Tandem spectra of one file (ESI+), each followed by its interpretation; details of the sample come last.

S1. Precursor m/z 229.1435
50-100%: 147.1169 [C11H15+],229.1436 [precursor] | 15-50%: 81.0701 [C6H9+],123.1169 [C9H15+],157.1014 [C12H13+],165.1276 [C11H17O+],175.1119 [C12H15O+] | 0-15%: 91.0543 [C7H7+],105.0700 [C8H9+],119.0856 [C9H11+],121.1013 [C9H13+],148.1202,193.1225 [C12H17O2+],211.1328
Interpretation: Tentative: FA 12:2;O2 (C12H20O4, [M+H]+). tR 170 s.

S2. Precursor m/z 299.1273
50-100%: 107.0493 [C7H7O+],133.0649 [C9H9O+],281.1169 [C18H17O3+] | 15-50%: 145.0650 [C10H9O+],187.0756 [C12H11O2+],253.1951,263.1065 [C18H15O2+],282.1205 | 0-15%: 95.0858,161.0600 [C10H9O2+],179.0701 [C10H11O3+],205.0857 [C12H13O3+],239.1074 [C16H15O2+],264.1098
Interpretation: C18H18O4, [M+H]+: Enterolactone or an isomer (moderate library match). O=C1OCC(Cc2cccc(O)c2)C1Cc1cccc(O)c1. tR 166 s.

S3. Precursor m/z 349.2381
50-100%: 349.2381 [precursor] | 15-50%: 81.0702 [C6H9+],95.0857 [C7H11+],105.0700 [C8H9+],107.0857 [C8H11+],119.0856 [C9H11+],133.1013 [C10H13+],145.1014 [C11H13+],147.1170 [C11H15+],180.1020,289.1800 [C18H25O3+],313.2157 [C21H29O2+],331.1899,331.2293
Interpretation: The ion is best explained as C21H33O4+. tR 166 s.

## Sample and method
Species: Rattus norvegicus
Acquired on: Q Exactive
Material: feces
Study: ONR RatStudy
Tags: Sleep Deprivation
Repository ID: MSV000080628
